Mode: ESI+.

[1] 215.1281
LARGE, 25-100% | 133.101 [C10H13+ (loss of CH6O4)] 215.128 [C11H19O4+ (precursor)] 151.112 [C10H15O+ (loss of CH2O2 + H2O)]
SMALL, 0-25% | 109.102 [C8H13+ (loss of C3H6O4)] 86.060 91.054 [C7H7+ (loss of C4H12O4)] 161.096 [C11H13O+ (loss of 3 H2O)] 107.086 [C8H11+ (loss of C3H8O4)] 105.070 [C8H9+ (loss of C3H10O4)] 81.070 [C6H9+ (loss of C5H10O4)] 179.107 [C11H15O2+ (loss of 2 H2O)] 88.076 196.096 123.117 79.054 189.086 56.965 83.049 176.937 84.960 93.070 134.105
Which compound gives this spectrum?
C11H19O4+; most likely C11H18O4 as [M+H]+. No structure assigned. Estimated probability 0.98. RT = 176 s

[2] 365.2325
LARGE, 25-100% | 311.200 [C21H27O2+ (loss of 3 H2O)] 329.211 [C21H29O3+ (loss of 2 H2O)] 347.222 [C21H31O4+ (loss of H2O)] 365.234 [C21H33O5+ (precursor)]
SMALL, 0-25% | 283.205 [C20H27O+ (loss of CH6O4)] 157.101 [C12H13+] 293.189 [C21H25O+ (loss of H8O4)] 159.117 [C12H15+] 81.070 [C6H9+] 239.180 [C18H23+ (loss of C3H10O5)] 251.180 [C19H23+ (loss of C2H10O5)] 133.101 [C10H13+] 107.086 [C8H11+] 131.086 [C10H11+] 265.195 [C20H25+ (loss of CH8O5)] 145.101 [C11H13+] 95.086 [C7H11+] 257.190 105.070 [C8H9+] 312.203 147.117 [C11H15+] 183.117 [C14H15+ (loss of C7H18O5)]
Which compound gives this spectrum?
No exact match. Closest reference: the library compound, CC(CCC(=O)O)C1CCC2C3C(=O)C(O)C4CC(O)CCC4(C)C3CCC12C ([M+H]+ 407.2792), shifted by -42.0470 (-C3H6). That gives C21H32O5 ([M+H]+). Treat the relationship as a lead only. RT = 183 s

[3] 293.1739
LARGE, 25-100% | 229.159 [C16H21O+ (loss of CH2O2 + H2O)] 107.049 [C7H7O+ (loss of C10H18O3)] 293.174 [C17H25O4+ (precursor)] 275.164 [C17H23O3+ (loss of H2O)]
SMALL, 0-25% | 168.102 147.080 [C10H11O+ (loss of C7H14O3)] 201.164 [C15H21+ (loss of C2H4O4)] 121.065 [C8H9O+ (loss of C9H16O3)] 151.112 [C10H15O+ (loss of C7H10O3)] 95.086 [C7H11+ (loss of C10H14O4)] 121.101 [C9H13+ (loss of C8H12O4)] 81.070 [C6H9+] 173.096 [C12H13O+ (loss of C5H12O3)] 211.148 [C16H19+ (loss of CH6O4)] 223.117 109.101 [C8H13+ (loss of C9H12O4)] 247.168 [C16H23O2+ (loss of CH2O2)] 67.055 [C5H7+] 93.070 [C7H9+] 275.199 230.162 257.153 [C17H21O2+ (loss of 2 H2O)]
Best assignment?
Composition C17H25O4+; not identified further. Estimated probability 1.00. RT = 228 s

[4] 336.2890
LARGE, 25-100% | 336.289 [C21H38NO2+ (precursor)] 91.054 [C7H7+]
SMALL, 0-25% | 210.112 244.227 [C14H30NO2+ (loss of C7H8)] 58.066 [C3H8N+] 211.115 83.086 [C6H11+] 109.101 [C8H13+] 126.091 [C7H12NO+] 81.070 [C6H9+] 147.117 [C11H15+ (loss of C10H23NO2)] 253.196 95.085 [C7H11+] 157.102 [C12H13+ (loss of C9H25NO2)] 137.096 [C9H13O+ (loss of C12H25NO)] 121.101 116.107 221.885 171.118 117.873
What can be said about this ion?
C21H38NO2+; most likely C21H38NO2 as [M]+. No structure assigned. Likely class: Benzene and substituted derivatives. Estimated probability 0.93. RT = 228 s.
Ranked candidates for C21H38NO2 [M]+: C[N+](C)(CCCCCCCCCCC(O)CO)Cc1ccccc1 (in silico) 0.21; not listed 0.79

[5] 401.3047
LARGE, 25-100% | 401.309 [C26H41O3+ (precursor)] 383.296 [C26H39O2+ (loss of H2O)] 129.091 [C7H13O2+] 133.101 [C10H13+] 95.086 [C7H11+] 145.101 [C11H13+] 107.085 [C8H11+] 159.117 [C12H15+]
SMALL, 0-25% | 119.086 [C9H11+] 383.256 175.111 [C12H15O+] 251.179 199.148 [C15H19+] 365.247 147.116 [C11H15+] 121.101 [C9H13+] 109.101 [C8H13+] 384.298 227.180 [C17H23+ (loss of C9H18O3)] 111.081 365.286 [C26H37O+ (loss of 2 H2O)] 213.164 [C16H21+ (loss of C10H20O3)]
Identity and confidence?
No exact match. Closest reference: Muricholic acid, CC(CCC(=O)O)C1CCC2C3C(O)C(O)C4CC(O)CCC4(C)C3CCC12C ([M+H-2H2O]+ 373.2737), shifted by +28.0313 (+C2H4). Ion formula C26H41O3+. The scaffold is a hypothesis. RT = 231 s

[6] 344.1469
LARGE, 25-100% | 344.147 [C17H23NNaO5+ (precursor)]
SMALL, 0-25% | 177.091 [C11H13O2+ (loss of C6H10NNaO3)] 195.102 [C11H15O3+ (loss of C6H8NNaO2)] 81.070 [C6H9+] 93.070 [C7H9+] 163.075 [C10H11O2+ (loss of C7H12NNaO3)] 121.101 [C9H13+] 95.085 [C7H11+] 149.096 [C10H13O+ (loss of C7H10NNaO4)] 145.101 [C11H13+ (loss of C6H10NNaO5)] 135.081 [C9H11O+] 126.091 [C7H12NO+] 71.086 [C5H11+] 99.080 [C6H11O+] 202.083 109.101 [C8H13+] 97.064 [C6H9O+] 105.034 [C7H5O+] 67.054 [C5H7+] 262.091 302.835 198.856
What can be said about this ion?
Composition C17H23NNaO5+; not identified further. This ion alone may not settle the call. Estimated probability 0.97. RT = 229 s

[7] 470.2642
LARGE, 25-100% | 345.181 [C19H25N2O4+ (loss of C7H11NO)] 470.265 [C26H36N3O5+ (precursor)]
SMALL, 0-25% | 166.086 [C9H12NO2+] 346.184 126.091 [C7H12NO+] 83.086 [C6H11+] 180.102 [C10H14NO2+] 301.154 [C17H21N2O3+ (loss of C9H15NO2)] 285.159 [C17H21N2O2+ (loss of C9H15NO3)] 55.055 [C4H7+] 344.171 178.086 [C10H12NO2+] 303.171 152.070 194.081
Which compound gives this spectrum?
Composition C26H36N3O5+; not identified further. May be an in-source fragment. Estimated probability 0.90. RT = 220 s

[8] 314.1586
LARGE, 25-100% | 126.091 [C7H12NO+ (loss of C8H12O5)] 83.086 [C6H11+]
SMALL, 0-25% | 260.136 236.127 [C13H18NO3+ (loss of C2H6O3)] 314.160 [C15H24NO6+ (precursor)] 278.141 259.132 213.128 55.055 [C4H7+] 296.149 [C15H22NO5+ (loss of H2O)] 250.144 [C14H20NO3+ (loss of CH2O2 + H2O)] 149.060 [C9H9O2+ (loss of C6H15NO4)] 249.091 195.116 101.023 [C4H5O3+] 231.138 196.134 214.131 107.049 124.076 248.137 120.081
What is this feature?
Composition C15H24NO6+; not identified further. Likely class: Carboxylic acids and derivatives. Estimated probability 0.97. RT = 198 s

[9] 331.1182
LARGE, 25-100% | 149.060 [C9H9O2+ (loss of C9H10O4)]
SMALL, 0-25% | 253.131 123.044 [C7H7O2+] 313.107 [C18H17O5+ (loss of H2O)] 295.096 [C18H15O4+ (loss of 2 H2O)] 165.055 [C9H9O3+ (loss of C9H10O3)] 161.060 [C10H9O2+ (loss of C8H10O4)] 86.097 72.081 150.064 295.205 121.065
What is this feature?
C18H19O6+; most likely C18H18O6 as [M+H]+. No structure assigned. Likely class: Furanoid lignans. Estimated probability 0.97. RT = 179 s.
Ranked candidates for C18H18O6 [M+H]+: 3,4-bis[(3,4-dihydroxyphenyl)methyl]oxolan-2-one, O=C1OCC(Cc2ccc(O)c(O)c2)C1Cc1ccc(O)c(O)c1 0.13; O=C1OCC(Cc2cc(O)cc(O)c2)C1Cc1cc(O)cc(O)c1 (in silico) 0.06; not listed 0.81

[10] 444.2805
LARGE, 25-100% | 86.096 [C5H12N+] 72.081 [C4H10N+] 186.124 [C8H16N3O2+] 214.119 [C9H16N3O3+] 136.076 [C8H10NO+] 70.066 [C4H8N+]
SMALL, 0-25% | 231.170 [C11H23N2O3+] 84.081 [C5H10N+] 201.087 [C8H13N2O4+] 133.065 [C9H9O+] 313.188 [C14H25N4O4+ (loss of C6H13NO2)] 139.050 [C6H7N2O2+] 130.086 [C6H12NO2+] 129.102 [C6H13N2O+] 120.081 [C8H10N+] 123.044 [C7H7O2+] 169.097 [C8H13N2O2+] 201.124 [C9H17N2O3+] 132.102 [C6H14NO2+] 127.087 [C6H11N2O+] 121.065 [C8H9O+] 107.049 [C7H7O+]
Identity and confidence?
C20H38N5O6+; most likely C20H37N5O6 as [M+H]+. No structure assigned. Estimated probability 0.97. RT = 161 s

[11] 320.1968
LARGE, 25-100% | 195.113 [C10H15N2O2+ (loss of C7H11NO)] 320.196 [C17H26N3O3+ (precursor)]
SMALL, 0-25% | 177.102 [C10H13N2O+ (loss of C7H13NO2)] 126.092 [C7H12NO+ (loss of C10H14N2O2)] 83.086 [C6H11+] 108.081 [C7H10N+] 196.116 168.101 [C9H14NO2+ (loss of C8H12N2O)] 196.096 [C10H14NO3+ (loss of C7H12N2)] 86.096 166.086 91.054 81.070 69.070
Best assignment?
Best ion formula, uncertain: C17H26N3O3+. This ion alone may not settle the call. Estimated probability 0.54. RT = 181 s

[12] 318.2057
LARGE, 25-100% | 300.195 [C19H26NO2+ (loss of H2O)] 318.206 [C19H28NO3+ (precursor)] 133.065 [C9H9O+ (loss of C10H19NO2)]
SMALL, 0-25% | 107.049 [C7H7O+] 281.117 166.086 [C9H12NO2+ (loss of C10H16O)] 148.076 [C9H10NO+ (loss of C10H18O2)] 282.120 187.076 [C12H11O2+ (loss of C7H17NO)] 145.065 [C10H9O+ (loss of C9H19NO2)] 301.200 194.081 [C10H12NO3+ (loss of C9H16)] 134.068 255.112 263.107 299.125 264.110 108.052 161.060 95.085 273.159 283.108
Annotation?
Best ion formula, uncertain: C19H28NO3+. Estimated probability 0.62. RT = 195 s

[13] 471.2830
LARGE, 25-100% | 86.097 [C5H12N+] 229.155 [C11H21N2O3+] 70.065 [C4H8N+] 243.134 [C11H19N2O4+] 215.139 [C10H19N2O3+]
SMALL, 0-25% | 72.081 [C4H10N+] 116.071 [C5H10NO2+] 84.081 [C5H10N+] 471.281 [C22H39N4O7+ (precursor)] 129.138 [C7H17N2+] 89.107 [C4H13N2+] 277.874 340.233 [C15H34NO7+ (loss of C7H5N3)] 110.071 [C5H8N3+] 71.027 50.971 76.918 53.080
Which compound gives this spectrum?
C22H39N4O7+; most likely C22H38N4O7 as [M+H]+. No structure assigned. Estimated probability 0.93. RT = 181 s

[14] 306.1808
LARGE, 25-100% | 306.181 [C16H24N3O3+ (precursor)] 289.155 [C16H21N2O3+ (loss of NH3)] 180.102 [C10H14NO2+ (loss of C6H10N2O)]
SMALL, 0-25% | 167.082 [C8H11N2O2+ (loss of C8H13NO)] 138.091 [C8H12NO+ (loss of C8H12N2O2)] 232.121 [C13H16N2O2+•] 149.071 [C8H9N2O+ (loss of C8H15NO2)] 261.160 [C15H21N2O2+ (loss of CH3NO)] 86.097 [C5H12N+] 261.124 [C14H17N2O3+ (loss of C2H7N)] 84.081 [C5H10N+] 181.106 164.070 [C9H10NO2+ (loss of C7H14N2O)] 169.097 [C8H13N2O2+ (loss of C8H11NO)] 260.115 [C14H16N2O3+•] 126.092 [C7H12NO+ (loss of C9H12N2O2)] 217.097 [C12H13N2O2+ (loss of C4H11NO)] 120.081 [C8H10N+ (loss of C8H14N2O3)] 262.166 243.114 [C14H15N2O2+ (loss of C2H9NO)] 264.146 72.081 [C4H10N+]
Identity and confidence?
Composition C16H24N3O3+; not identified further. Estimated probability 0.98. RT = 172 s

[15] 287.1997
LARGE, 25-100% | 241.196 [C18H25+ (loss of CH2O2)] 287.201 [C19H27O2+ (precursor)]
SMALL, 0-25% | 145.101 [C11H13+ (loss of C8H14O2)] 86.097 242.198 121.065 [C8H9O+ (loss of C11H18O)] 159.117 [C12H15+ (loss of C7H12O2)] 147.117 [C11H15+ (loss of C8H12O2)] 269.190 [C19H25O+ (loss of H2O)] 95.085 [C7H11+ (loss of C12H16O2)] 119.085 [C9H11+ (loss of C10H16O2)] 185.133 [C14H17+ (loss of C5H10O2)] 109.101 [C8H13+ (loss of C11H14O2)] 107.049 [C7H7O+ (loss of C12H20O)] 167.034 138.092 93.070 [C7H9+ (loss of C12H18O2)] 125.097 [C8H13O+ (loss of C11H14O)] 171.118 225.140 277.916 82.933
Annotation?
Level 4: C19H27O2+. RT = 198 s

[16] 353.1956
LARGE, 25-100% | 167.107 [C10H15O2+ (loss of C9H14O4)] 107.085 [C8H11+]
SMALL, 0-25% | 307.190 [C18H27O4+ (loss of CH2O2)] 289.180 [C18H25O3+ (loss of CH2O2 + H2O)] 121.101 [C9H13+] 153.091 [C9H13O2+] 95.085 [C7H11+] 149.096 [C10H13O+] 81.070 [C6H9+] 159.117 [C12H15+ (loss of C7H14O6)] 137.096 [C9H13O+] 93.070 [C7H9+] 353.195 [C19H29O6+ (precursor)] 335.183 271.204 105.070 [C8H9+] 317.211 121.065 [C8H9O+] 183.118 [C14H15+ (loss of C5H14O6)] 155.107 [C9H15O2+ (loss of C10H14O4)] 157.102 [C12H13+ (loss of C7H16O6)] 271.168 [C18H23O2+ (loss of CH6O4)]
Which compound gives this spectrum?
Composition C19H29O6+; not identified further. Estimated probability 0.97. RT = 225 s

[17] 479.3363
LARGE, 25-100% | 443.317 [C28H43O4+ (loss of 2 H2O)] 345.242 [C22H33O3+ (loss of C6H14O3)] 99.081 [C6H11O+] 81.070 [C6H9+] 425.308 109.101 [C8H13+] 329.247 [C22H33O2+ (loss of C6H14O4)]
SMALL, 0-25% | 461.326 [C28H45O5+ (loss of H2O)] 407.294 [C28H39O2+ (loss of H8O4)] 327.231 107.085 [C8H11+] 369.242 301.215 [C20H29O2+ (loss of C8H18O4)] 69.070 [C5H9+] 317.211 [C20H29O3+ (loss of C8H18O3)] 201.127 [C14H17O+] 180.102 121.101 [C9H13+] 86.096 444.318 299.201 346.249
What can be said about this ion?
Composition C28H47O6+; not identified further. Likely class: Steroids and steroid derivatives. Estimated probability 0.99. RT = 211 s

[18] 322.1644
LARGE, 25-100% | 154.086 [C8H12NO2+ (loss of C9H12O3)] 244.133 [C15H18NO2+ (loss of C2H6O3)] 196.097 [C10H14NO3+ (loss of C7H10O2)] 208.097 [C11H14NO3+ (loss of C6H10O2)] 304.154 [C17H22NO4+ (loss of H2O)] 166.086 [C9H12NO2+ (loss of C8H12O3)] 262.143 [C15H20NO3+ (loss of C2H4O2)] 286.143 [C17H20NO3+ (loss of 2 H2O)] 245.115
SMALL, 0-25% | 280.154 [C15H22NO4+ (loss of C2H2O)] 168.102 [C9H14NO2+ (loss of C8H10O3)] 231.138 [C15H19O2+ (loss of C2H5NO3)] 322.165 [C17H24NO5+ (precursor)] 259.133 [C16H19O3+ (loss of CH5NO2)] 126.091 [C7H12NO+ (loss of C10H12O4)] 81.070 [C6H9+] 217.122 [C14H17O2+ (loss of C3H7NO3)] 203.107 [C13H15O2+ (loss of C4H9NO3)] 108.081 [C7H10N+] 127.076 [C7H11O2+ (loss of C10H13NO3)] 136.076 [C8H10NO+ (loss of C9H14O4)] 83.086 [C6H11+]
Identity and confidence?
C17H24NO5+; most likely C17H23NO5 as [M+H]+. No structure assigned. Estimated probability 0.72. RT = 229 s

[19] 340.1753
LARGE, 25-100% | 259.133 [C16H19O3+ (loss of CH7NO3)] 231.138 [C15H19O2+ (loss of C2H7NO4)] 215.143 [C15H19O+ (loss of C2H7NO5)] 126.091
SMALL, 0-25% | 213.127 [C15H17O+ (loss of C2H9NO5)] 305.138 [C17H21O5+ (loss of H2O + NH3)] 217.123 [C14H17O2+ (loss of C3H9NO4)] 83.085 [C6H11+] 171.118 145.101 [C11H13+ (loss of C6H13NO6)] 195.117 [C15H15+ (loss of C2H11NO6)] 55.055 [C4H7+] 320.987 191.108 241.122 [C16H17O2+ (loss of CH9NO4)] 275.167 323.962 85.064 [C5H9O+] 182.081 [C9H12NO3+ (loss of C8H14O3)] 177.924
Identity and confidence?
Composition C17H26NO6+; not identified further. Estimated probability 0.99. RT = 230 s

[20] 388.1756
LARGE, 25-100% | 388.175 [C21H26NO6+ (precursor)] 250.107 [C13H16NO4+ (loss of C8H10O2)] 121.065 [C8H9O+]
SMALL, 0-25% | 224.128 [C12H18NO3+ (loss of C9H8O3)] 268.117 [C13H18NO5+ (loss of C8H8O)] 236.091 [C12H14NO4+ (loss of C9H12O2)] 86.096 [C5H12N+] 84.081 [C5H10N+] 253.111 180.102 [C10H14NO2+] 251.110 93.070 [C7H9+] 70.065 [C4H8N+] 256.056 213.093 283.121 225.131 126.091 72.081 208.097 78.081 102.138
What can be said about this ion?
Composition C21H26NO6+; not identified further. Estimated probability 0.90. RT = 180 s

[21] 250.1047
LARGE, 25-100% | 218.079 [C10H13NNaO3+ (loss of CH4O)] 174.089 [C9H13NNaO+ (loss of C2H4O3)] 250.105 [C11H17NNaO4+ (precursor)]
SMALL, 0-25% | 236.089 [C10H15NNaO4+ (loss of CH2)] 219.081 81.070 91.054 117.966 176.068 161.134
Which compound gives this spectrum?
C11H17NNaO4+; most likely C11H17NO4 as [M+Na]+. No structure assigned. Estimated probability 0.97. RT = 186 s

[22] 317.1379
LARGE, 25-100% | 107.049 [C7H7O+] 133.065 [C9H9O+ (loss of C9H12O4)] 281.117 [C18H17O3+ (loss of 2 H2O)] 187.075 [C12H11O2+ (loss of C6H10O3)] 300.196 263.106 [C18H15O2+ (loss of 3 H2O)]
SMALL, 0-25% | 145.065 [C10H9O+ (loss of C8H12O4)] 161.060 [C10H9O2+ (loss of C8H12O3)] 239.107 [C16H15O2+ (loss of C2H6O3)] 253.195 205.085 [C12H13O3+ (loss of C6H8O2)] 179.071 [C10H11O3+ (loss of C8H10O2)] 254.191 299.124 271.204 299.200 282.121 317.136 [C18H21O5+ (precursor)] 95.086 [C7H11+] 81.070 [C6H9+] 121.101 [C9H13+ (loss of C9H8O5)] 134.068
Annotation?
Best ion formula, uncertain: C18H21O5+. Estimated probability 0.76. RT = 196 s

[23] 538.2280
LARGE, 25-100% | 105.033 [C7H5O+] 267.086 [C13H15O6+] 85.028 [C4H5O2+] 71.049 [C4H7O+] 129.055 [C6H9O3+]
SMALL, 0-25% | 97.028 [C5H5O2+] 145.050 [C6H9O4+] 127.039 [C6H7O3+] 249.076 [C13H13O5+] 148.004 83.050 [C5H7O+] 99.044 [C5H7O2+] 268.089 111.044 [C6H7O2+] 147.065 [C6H11O4+] 123.044 [C7H7O2+] 140.067 91.054 69.034 164.093 231.066 121.101
What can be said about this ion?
C26H36NO11+; most likely C26H32O11 as [M+NH4]+. No structure assigned. Estimated probability 0.99. RT = 225 s

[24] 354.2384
LARGE, 25-100% | 291.170 [C16H23N2O3+ (loss of C2H9NO)] 126.091 [C7H12NO+] 166.086 [C9H12NO2+ (loss of C9H20N2O2)] 309.181 [C16H25N2O4+ (loss of C2H7N)] 83.086 [C6H11+]
SMALL, 0-25% | 354.237 [C18H32N3O4+ (precursor)] 184.097 [C9H14NO3+ (loss of C9H18N2O)] 55.055 [C4H7+] 308.233 [C17H30N3O2+ (loss of CH2O2)] 292.174 308.899 74.060 171.116 138.091 95.086 81.070 120.081 127.094 93.070 218.868 253.195 147.081
Annotation?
Composition C18H32N3O4+; not identified further. Estimated probability 0.96. RT = 197 s

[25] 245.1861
LARGE, 25-100% | 86.097 [C5H12N+ (loss of C7H13NO3)]
SMALL, 0-25% | 126.092 [C7H12NO+ (loss of C5H13NO2)] 83.086 [C6H11+ (loss of C6H14N2O3)] 225.142 194.128 121.101 [C9H13+ (loss of C3H12N2O3)] 55.055 [C4H7+ (loss of C8H18N2O3)] 245.186 [C12H25N2O3+ (precursor)] 69.070 [C5H9+ (loss of C7H16N2O3)] 163.112 132.102 84.081
Best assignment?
C12H25N2O3+; most likely C12H24N2O3 as [M+H]+. No structure assigned. Estimated probability 0.93. RT = 171 s.
Ranked candidates for C12H24N2O3 [M+H]+: Isoleucylisoleucine, CCC(C)C(N)C(=O)NC(C(=O)O)C(C)CC 0.06; Leucylleucine, CC(C)CC(N)C(=O)NC(CC(C)C)C(=O)O 0.05; H-Leu-Ile-OH, CCC(C)C(NC(=O)C(N)CC(C)C)C(=O)O 0.05; H-Ile-Leu-OH, CCC(C)C(N)C(=O)NC(CC(C)C)C(=O)O 0.04; not listed 0.80

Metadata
Organism or sample type: Rattus norvegicus
Mass spectrometer: maXis
Preparation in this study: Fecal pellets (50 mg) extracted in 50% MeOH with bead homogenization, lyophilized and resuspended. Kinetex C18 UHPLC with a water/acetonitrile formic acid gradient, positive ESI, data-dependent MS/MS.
Material: feces
Method: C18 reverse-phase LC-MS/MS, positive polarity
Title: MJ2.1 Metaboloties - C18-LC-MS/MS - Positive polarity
